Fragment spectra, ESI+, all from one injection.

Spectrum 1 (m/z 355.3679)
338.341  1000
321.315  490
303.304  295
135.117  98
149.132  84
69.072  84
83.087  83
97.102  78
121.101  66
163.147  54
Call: Best ion formula, uncertain: C22H47N2O+. (p = 0.81). RT 4.5 min.
Assigned peaks: 97.102: C7H13+ | 121.101: C9H13+ | 135.117: C10H15+ | 149.132: C11H17+ | 163.147: C12H19+ | 338.341: C22H44NO+ (loss of NH3)

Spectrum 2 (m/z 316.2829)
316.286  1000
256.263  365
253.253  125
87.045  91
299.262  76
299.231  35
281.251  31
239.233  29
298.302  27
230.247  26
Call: The ion is C18H38NO3+. (p = 0.96). RT 2.0 min.
Structure candidates for C18H34O3 [M+NH4]+, most likely first: 0.07 FA 18:1+1O, CCCCCCCCC1OC1CCCCCCCC(=O)O | 0.04 3-oxooctadecanoic acid, CCCCCCCCCCCCCCCC(=O)CC(=O)O | 0.89 other
Assigned peaks: 87.045: C4H7O2+ | 230.247: C14H32NO+ (loss of C4H6O2) | 253.253: C17H33O+ (loss of CH5NO2) | 256.263: C16H34NO+ (loss of C2H4O2) | 316.286: C18H38NO3+ (precursor)

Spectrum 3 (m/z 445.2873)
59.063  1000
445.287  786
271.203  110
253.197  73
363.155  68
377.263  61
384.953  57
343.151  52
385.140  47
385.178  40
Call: Unassigned. RT 0.7 min.

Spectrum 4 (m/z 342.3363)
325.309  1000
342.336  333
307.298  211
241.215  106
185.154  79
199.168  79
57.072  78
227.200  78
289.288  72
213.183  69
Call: The ion is C21H44NO2+. (p = 0.99). RT 3.8 min.
Structure candidates for C21H40O2 [M+NH4]+, most likely first: 0.10 10-[(1R,2S)-2-octylcyclopropyl]decanoic acid, CCCCCCCCC1CC1CCCCCCCCCC(=O)O | 0.90 other
Assigned peaks: 185.154: C11H21O2+ | 199.168: C12H23O2+ | 213.183: C13H25O2+ | 227.200: C14H27O2+ | 241.215: C15H29O2+ | 289.288: C21H37+ (loss of 2 H2O + NH3) | 307.298: C21H39O+ (loss of H2O + NH3) | 325.309: C21H41O2+ (loss of NH3) | 342.336: C21H44NO2+ (precursor)

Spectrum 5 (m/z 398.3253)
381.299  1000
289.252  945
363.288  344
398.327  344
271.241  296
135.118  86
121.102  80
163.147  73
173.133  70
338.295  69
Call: The ion is C23H44NO4+. Class: Glycerolipids. (p = 1.00). RT 2.6 min.
Assigned peaks: 121.102: C9H13+ | 135.118: C10H15+ | 163.147: C12H19+ | 173.133: C13H17+ | 271.241: C20H31+ | 289.252: C20H33O+ | 363.288: C23H39O3+ (loss of H2O + NH3) | 381.299: C23H41O4+ (loss of NH3) | 398.327: C23H44NO4+ (precursor)

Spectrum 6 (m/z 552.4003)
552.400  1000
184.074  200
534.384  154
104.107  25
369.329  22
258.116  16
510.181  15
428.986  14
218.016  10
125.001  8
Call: [M+H]+ of LPC 20:0, C28H58NO7P (rule-based lipid annotation). RT 3.4 min.
Assigned peaks: 104.107: C5H14NO+ | 184.074: C5H15NO4P+ | 552.400: C28H59NO7P+ (precursor)

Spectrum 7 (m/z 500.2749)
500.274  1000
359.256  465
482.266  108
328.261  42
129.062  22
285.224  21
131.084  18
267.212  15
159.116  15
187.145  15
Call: lysophosphatidylethanolamine; LPE 20:5; C25H42NO7P; [M+H]+. Double-bond position and branching are not determined. RT 1.0 min.
Assigned peaks: 359.256: C23H35O3+ | 482.266: C25H41NO6P+ (loss of H2O) | 500.274: C25H43NO7P+ (precursor)

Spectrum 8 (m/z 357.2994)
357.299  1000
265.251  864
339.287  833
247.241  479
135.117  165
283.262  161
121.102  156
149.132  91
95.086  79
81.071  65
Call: C21H40O4, seen as [M+H]+: MG 18:1. The chain is known only by its carbons and double bonds. Compound class: monoacylglycerol. RT 3.0 min.
Assigned peaks: 81.071: C6H9+ | 95.086: C7H11+ | 121.102: C9H13+ | 135.117: C10H15+ | 149.132: C11H17+ | 247.241: C18H31+ | 265.251: C18H33O+ (loss of C3H8O3) | 283.262: C18H35O2+ (loss of C3H6O2) | 339.287: C21H39O3+ (loss of H2O) | 357.299: C21H41O4+ (precursor)

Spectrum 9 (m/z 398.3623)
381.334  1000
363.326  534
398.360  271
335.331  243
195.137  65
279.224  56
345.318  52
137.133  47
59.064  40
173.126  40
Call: Best ion formula, uncertain: C24H48NO3+. Another ion of the same compound would help confirm this. (p = 0.82). RT 3.1 min.
Assigned peaks: 137.133: C10H17+ | 335.331: C23H43O+ (loss of CH5NO2) | 363.326: C24H43O2+ (loss of H2O + NH3) | 381.334: C24H45O3+ (loss of NH3) | 398.360: C24H48NO3+ (precursor)

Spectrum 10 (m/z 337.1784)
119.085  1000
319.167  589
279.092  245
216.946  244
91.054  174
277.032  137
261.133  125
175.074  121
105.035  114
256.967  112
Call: The ion is C22H25O3+. Another ion of the same compound would help confirm this. (p = 0.95). RT 0.9 min.
Assigned peaks: 91.054: C7H7+ | 119.085: C9H11+ | 319.167: C22H23O2+ (loss of H2O)

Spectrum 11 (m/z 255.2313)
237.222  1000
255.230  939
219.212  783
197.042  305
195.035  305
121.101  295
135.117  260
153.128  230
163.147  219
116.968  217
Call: The ion is C16H31O2+. (p = 1.00). RT 2.2 min.
Assigned peaks: 121.101: C9H13+ | 135.117: C10H15+ | 153.128: C10H17O+ | 219.212: C16H27+ (loss of 2 H2O) | 237.222: C16H29O+ (loss of H2O) | 255.230: C16H31O2+ (precursor)

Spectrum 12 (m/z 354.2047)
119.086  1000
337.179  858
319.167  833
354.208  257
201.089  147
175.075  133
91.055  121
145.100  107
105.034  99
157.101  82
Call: The ion is C22H28NO3+. (p = 0.99). RT 0.9 min.
Assigned peaks: 91.055: C7H7+ | 105.034: C7H5O+ | 119.086: C9H11+ | 157.101: C12H13+ | 175.075: C11H11O2+ | 319.167: C22H23O2+ (loss of H2O + NH3) | 337.179: C22H25O3+ (loss of NH3) | 354.208: C22H28NO3+ (precursor)

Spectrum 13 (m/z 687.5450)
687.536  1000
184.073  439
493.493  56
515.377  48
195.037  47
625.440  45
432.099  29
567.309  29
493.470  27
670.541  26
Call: Lipid: SM 33:2;O2 (C38H75N2O6P, [M+H]+). Sum composition; the individual chains are not resolved. RT 5.0 min.
Assigned peaks: 184.073: C5H15NO4P+ | 493.470: C31H61N2O2+ | 687.536: C38H76N2O6P+ (precursor)

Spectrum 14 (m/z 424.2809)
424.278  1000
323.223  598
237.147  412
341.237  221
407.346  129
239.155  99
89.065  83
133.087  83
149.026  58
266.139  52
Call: Unknown. RT 3.4 min.

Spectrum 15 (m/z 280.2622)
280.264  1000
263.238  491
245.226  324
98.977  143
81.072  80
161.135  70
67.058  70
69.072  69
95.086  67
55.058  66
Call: The ion is C18H34NO+. (p = 0.99). RT 2.2 min.
Assigned peaks: 95.086: C7H11+ | 245.226: C18H29+ (loss of H2O + NH3) | 263.238: C18H31O+ (loss of NH3) | 280.264: C18H34NO+ (precursor)

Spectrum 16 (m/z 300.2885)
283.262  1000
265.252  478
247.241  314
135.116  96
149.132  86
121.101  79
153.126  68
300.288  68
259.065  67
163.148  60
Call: The ion is C18H38NO2+. (p = 1.00). RT 3.1 min.
Assigned peaks: 121.101: C9H13+ | 135.116: C10H15+ | 149.132: C11H17+ | 163.148: C12H19+ | 247.241: C18H31+ (loss of 2 H2O + NH3) | 265.252: C18H33O+ (loss of H2O + NH3) | 283.262: C18H35O2+ (loss of NH3) | 300.288: C18H38NO2+ (precursor)

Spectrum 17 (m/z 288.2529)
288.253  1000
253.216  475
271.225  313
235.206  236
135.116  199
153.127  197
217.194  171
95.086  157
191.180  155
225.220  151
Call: The ion is C16H34NO3+. (p = 0.94). RT 0.9 min.
Assigned peaks: 95.086: C7H11+ | 135.116: C10H15+ | 153.127: C10H17O+ | 191.180: C14H23+ (loss of C2H11NO3) | 217.194: C16H25+ (loss of H9NO3) | 225.220: C15H29O+ (loss of CH5NO2) | 235.206: C16H27O+ (loss of 2 H2O + NH3) | 253.216: C16H29O2+ (loss of H2O + NH3) | 271.225: C16H31O3+ (loss of NH3) | 288.253: C16H34NO3+ (precursor)

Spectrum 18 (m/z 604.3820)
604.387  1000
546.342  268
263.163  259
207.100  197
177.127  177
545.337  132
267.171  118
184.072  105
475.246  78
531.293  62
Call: Not annotated. RT 1.2 min.

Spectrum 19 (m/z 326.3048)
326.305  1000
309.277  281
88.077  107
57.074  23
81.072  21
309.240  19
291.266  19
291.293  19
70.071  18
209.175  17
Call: The ion is C20H40NO2+. (p = 0.99). RT 3.1 min.
Structure candidates for C20H39NO2 [M+H]+, most likely first: 0.08 N-(4-oxobutyl)hexadecanamide, CCCCCCCCCCCCCCCC(=O)NCCCC=O | 0.92 other
Assigned peaks: 88.077: C4H10NO+ | 309.277: C20H37O2+ (loss of NH3) | 326.305: C20H40NO2+ (precursor)

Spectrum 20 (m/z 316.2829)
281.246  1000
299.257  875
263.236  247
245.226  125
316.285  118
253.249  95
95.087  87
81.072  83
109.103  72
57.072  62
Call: C18H38NO3+; most likely C18H34O3 as [M+NH4]+. No structure assigned. Class: Fatty Acyls. (p = 0.98). RT 1.1 min.
Structure candidates for C18H34O3 [M+NH4]+, most likely first: 0.19 10-Oxooctadecanoic acid, CCCCCCCCC(=O)CCCCCCCCC(=O)O | 0.13 FA 18:1+1O, CCCCCCCCC1OC1CCCCCCCC(=O)O | 0.10 9-Oxooctadecanoic acid, CCCCCCCCCC(=O)CCCCCCCC(=O)O | 0.03 8-oxo-octadecanoic acid, CCCCCCCCCCC(=O)CCCCCCC(=O)O | 0.03 12-Oxooctadecanoic acid, CCCCCCC(=O)CCCCCCCCCCC(=O)O | 0.52 other
Assigned peaks: 245.226: C18H29+ (loss of H9NO3) | 263.236: C18H31O+ (loss of 2 H2O + NH3) | 281.246: C18H33O2+ (loss of H2O + NH3) | 299.257: C18H35O3+ (loss of NH3) | 316.285: C18H38NO3+ (precursor)

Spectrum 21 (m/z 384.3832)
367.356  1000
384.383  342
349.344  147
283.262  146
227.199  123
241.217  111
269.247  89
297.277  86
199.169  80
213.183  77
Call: The ion is C24H50NO2+. Class: Fatty Acyls. (p = 0.99). RT 5.0 min.
Assigned peaks: 199.169: C12H23O2+ | 227.199: C14H27O2+ | 241.217: C15H29O2+ | 269.247: C17H33O2+ | 283.262: C18H35O2+ | 297.277: C19H37O2+ (loss of C5H13N) | 367.356: C24H47O2+ (loss of NH3) | 384.383: C24H50NO2+ (precursor)

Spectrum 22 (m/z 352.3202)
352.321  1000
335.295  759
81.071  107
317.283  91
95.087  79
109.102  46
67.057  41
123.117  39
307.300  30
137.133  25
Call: The ion is C22H42NO2+. (p = 0.99). RT 2.1 min.
Assigned peaks: 95.087: C7H11+ | 109.102: C8H13+ | 123.117: C9H15+ | 317.283: C22H37O+ (loss of H2O + NH3) | 335.295: C22H39O2+ (loss of NH3) | 352.321: C22H42NO2+ (precursor)

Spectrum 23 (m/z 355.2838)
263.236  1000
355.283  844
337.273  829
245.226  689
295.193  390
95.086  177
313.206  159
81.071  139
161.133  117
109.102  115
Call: MG 18:2, C21H38O4, [M+H]+ (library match). Belongs to monoacylglycerol. RT 2.2 min.
Assigned peaks: 95.086: C7H11+ | 109.102: C8H13+ | 161.133: C12H17+ | 245.226: C18H29+ | 263.236: C18H31O+ (loss of C3H8O3) | 337.273: C21H37O3+ (loss of H2O) | 355.283: C21H39O4+ (precursor)

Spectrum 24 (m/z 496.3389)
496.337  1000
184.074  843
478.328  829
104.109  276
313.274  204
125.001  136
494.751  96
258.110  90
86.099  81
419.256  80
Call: The ion is C24H51NO7P+. Class: Glycerophospholipids. (p = 0.99). RT 1.6 min.
Assigned peaks: 125.001: C2H6O4P+ | 184.074: C5H15NO4P+ | 258.110: C8H21NO6P+ | 313.274: C19H37O3+ | 419.256: C21H40O6P+ (loss of C3H11NO) | 478.328: C24H49NO6P+ (loss of H2O) | 496.337: C24H51NO7P+ (precursor)

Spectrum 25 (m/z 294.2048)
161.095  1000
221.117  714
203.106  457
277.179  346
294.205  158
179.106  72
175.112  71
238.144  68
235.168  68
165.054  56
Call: The ion is C17H28NO3+. (p = 1.00). RT 1.0 min.
Assigned peaks: 161.095: C11H13O+ | 165.054: C9H9O3+ | 175.112: C12H15O+ | 179.106: C11H15O2+ | 221.117: C13H17O3+ (loss of C4H11N) | 235.168: C15H23O2+ (loss of C2H5NO) | 238.144: C13H20NO3+ (loss of C4H8) | 277.179: C17H25O3+ (loss of NH3) | 294.205: C17H28NO3+ (precursor)

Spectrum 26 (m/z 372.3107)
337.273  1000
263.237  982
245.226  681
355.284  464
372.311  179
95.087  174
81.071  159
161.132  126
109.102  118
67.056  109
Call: Level 3: C21H38O4 | [M+NH4]+ | MG 18:2 or isomer. Double-bond position and branching are not determined. (monoacylglycerol). RT 2.3 min.
Assigned peaks: 95.087: C7H11+ | 109.102: C8H13+ | 161.132: C12H17+ | 245.226: C18H29+ | 263.237: C18H31O+ | 337.273: C21H37O3+ (loss of H2O + NH3) | 372.311: C21H42NO4+ (precursor)

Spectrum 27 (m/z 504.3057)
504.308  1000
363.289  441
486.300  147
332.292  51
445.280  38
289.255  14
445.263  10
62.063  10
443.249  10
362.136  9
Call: LPE 20:3, C25H46NO7P, [M+H]+; lysophosphatidylethanolamine by its class-specific fragments. Double-bond position and branching are not determined. RT 1.6 min.
Assigned peaks: 363.289: C23H39O3+ | 486.300: C25H45NO6P+ (loss of H2O) | 504.308: C25H47NO7P+ (precursor)

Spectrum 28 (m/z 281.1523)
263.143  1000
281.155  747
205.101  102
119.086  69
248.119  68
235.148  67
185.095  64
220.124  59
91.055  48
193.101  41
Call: C19H21O2+; most likely C19H20O2 as [M+H]+. No structure assigned. (p = 0.93). RT 0.9 min.
Assigned peaks: 91.055: C7H7+ | 119.086: C9H11+ | 185.095: C13H13O+ (loss of C6H8O) | 193.101: C15H13+ (loss of C4H8O2) | 205.101: C16H13+ (loss of C3H8O2) | 235.148: C18H19+ (loss of CH2O2) | 263.143: C19H19O+ (loss of H2O) | 281.155: C19H21O2+ (precursor)

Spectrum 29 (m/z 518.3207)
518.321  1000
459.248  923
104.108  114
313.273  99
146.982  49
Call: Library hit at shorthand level: LPC 16:0 | C24H50NO7P | [M+Na]+. Class: lysophosphatidylcholine. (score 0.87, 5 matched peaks). RT 1.6 min.
Assigned peaks: 146.982: C2H5NaO4P+ | 313.273: C19H37O3+ | 459.248: C21H41NaO7P+ (loss of C3H9N) | 518.321: C24H50NNaO7P+ (precursor)

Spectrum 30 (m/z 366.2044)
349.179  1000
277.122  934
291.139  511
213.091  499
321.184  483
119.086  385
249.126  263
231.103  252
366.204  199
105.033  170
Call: Formula only (level 4): ion C23H28NO3+; adduct uncertain. RT 0.9 min.
Assigned peaks: 105.033: C7H5O+ | 119.086: C9H11+ | 213.091: C14H13O2+ | 231.103: C14H15O3+ | 249.126: C18H17O+ | 277.122: C19H17O2+ (loss of C4H11NO) | 291.139: C20H19O2+ (loss of C3H9NO) | 321.184: C22H25O2+ (loss of CH3NO) | 349.179: C23H25O3+ (loss of NH3) | 366.204: C23H28NO3+ (precursor)

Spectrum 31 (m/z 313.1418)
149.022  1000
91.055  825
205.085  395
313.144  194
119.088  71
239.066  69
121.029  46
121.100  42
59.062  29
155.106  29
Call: The ion is C19H21O4+. Class: Benzene and substituted derivatives. (p = 1.00). RT 1.0 min.
Assigned peaks: 91.055: C7H7+ | 121.029: C7H5O2+ | 121.100: C9H13+ | 149.022: C8H5O3+ | 205.085: C12H13O3+ | 313.144: C19H21O4+ (precursor)

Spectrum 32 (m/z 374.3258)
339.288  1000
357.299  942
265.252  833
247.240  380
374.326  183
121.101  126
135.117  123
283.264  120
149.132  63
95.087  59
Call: [M+NH4]+ of MG 18:1, C21H40O4. (p = 0.91). RT 3.0 min.
Assigned peaks: 121.101: C9H13+ | 135.117: C10H15+ | 149.132: C11H17+ | 247.240: C18H31+ | 265.252: C18H33O+ | 283.264: C18H35O2+ (loss of C3H9NO2) | 339.288: C21H39O3+ (loss of H2O + NH3) | 357.299: C21H41O4+ (loss of NH3) | 374.326: C21H44NO4+ (precursor)

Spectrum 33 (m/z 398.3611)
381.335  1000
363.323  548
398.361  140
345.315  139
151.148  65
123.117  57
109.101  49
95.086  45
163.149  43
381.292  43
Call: C24H48NO3+; most likely C24H44O3 as [M+NH4]+. No structure assigned. (p = 0.96). RT 2.2 min.
Structure candidates for C24H44O3 [M+NH4]+, most likely first: 0.07 O=C1CCCCCCCCCCCCCCCCCCC(=O)OCCCC1 (in silico) | 0.93 other
Assigned peaks: 95.086: C7H11+ | 109.101: C8H13+ | 123.117: C9H15+ | 151.148: C11H19+ | 163.149: C12H19+ | 345.315: C24H41O+ (loss of 2 H2O + NH3) | 363.323: C24H43O2+ (loss of H2O + NH3) | 381.335: C24H45O3+ (loss of NH3) | 398.361: C24H48NO3+ (precursor)

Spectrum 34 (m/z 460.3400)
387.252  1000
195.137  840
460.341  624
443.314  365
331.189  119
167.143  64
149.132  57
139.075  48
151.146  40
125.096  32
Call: The ion is C28H46NO4+. (p = 0.99). RT 3.0 min.
Assigned peaks: 139.075: C8H11O2+ | 149.132: C11H17+ | 167.143: C11H19O+ | 195.137: C12H19O2+ | 331.189: C20H27O4+ | 387.252: C24H35O4+ (loss of C4H11N) | 443.314: C28H43O4+ (loss of NH3) | 460.341: C28H46NO4+ (precursor)

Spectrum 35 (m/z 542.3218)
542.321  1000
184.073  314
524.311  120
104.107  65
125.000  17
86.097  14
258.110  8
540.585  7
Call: lysophosphatidylcholine; LPC 20:5; C28H48NO7P; [M+H]+. RT 1.1 min.
Assigned peaks: 86.097: C5H12N+ | 104.107: C5H14NO+ | 125.000: C2H6O4P+ | 184.073: C5H15NO4P+ | 524.311: C28H47NO6P+ (loss of H2O) | 542.321: C28H49NO7P+ (precursor)

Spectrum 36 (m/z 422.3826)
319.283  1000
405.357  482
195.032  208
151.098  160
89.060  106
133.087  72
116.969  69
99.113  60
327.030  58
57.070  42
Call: C23H52NO5+; most likely C23H48O5 as [M+NH4]+. No structure assigned. Class: Organooxygen compounds. (p = 0.96). RT 2.9 min.
Assigned peaks: 57.070: C4H9+ | 319.283: C18H39O4+ | 405.357: C23H49O5+ (loss of NH3)

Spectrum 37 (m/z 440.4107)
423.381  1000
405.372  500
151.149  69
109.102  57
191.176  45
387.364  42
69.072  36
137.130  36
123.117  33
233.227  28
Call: C27H54NO3+; most likely C27H50O3 as [M+NH4]+. No structure assigned. (p = 0.93). RT 3.1 min.
Structure candidates for C27H50O3 [M+NH4]+, most likely first: 0.05 3-docosylidene-5-(hydroxymethyl)oxolan-2-one, CCCCCCCCCCCCCCCCCCCCCC=C1CC(CO)OC1=O | 0.04 CCCCCCCCC=CCCCCCCCCCCCCC1C(=O)OC(C)C1O (in silico) | 0.03 24-(oxetan-3-ylidene)tetracosanoic acid, O=C(O)CCCCCCCCCCCCCCCCCCCCCCC=C1COC1 | 0.03 O=C1CCCCCCCCCCCCCCCCCCCCCC(=O)OCCCC1 (in silico) | 0.85 other
Assigned peaks: 109.102: C8H13+ | 387.364: C27H47O+ (loss of 2 H2O + NH3) | 405.372: C27H49O2+ (loss of H2O + NH3) | 423.381: C27H51O3+ (loss of NH3)

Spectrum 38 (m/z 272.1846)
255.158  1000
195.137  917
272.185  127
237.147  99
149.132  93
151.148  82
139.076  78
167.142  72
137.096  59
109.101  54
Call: The ion is C14H26NO4+. (p = 1.00). RT 0.5 min.
Assigned peaks: 109.101: C8H13+ | 137.096: C9H13O+ | 139.076: C8H11O2+ | 149.132: C11H17+ | 151.148: C11H19+ | 195.137: C12H19O2+ (loss of C2H7NO2) | 237.147: C14H21O3+ (loss of H2O + NH3) | 255.158: C14H23O4+ (loss of NH3) | 272.185: C14H26NO4+ (precursor)

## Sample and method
Organism: Mus musculus
Material: Plasma
Method: positive ion mode
Genotype: db/db diabetic
Health: diabetic
Dataset: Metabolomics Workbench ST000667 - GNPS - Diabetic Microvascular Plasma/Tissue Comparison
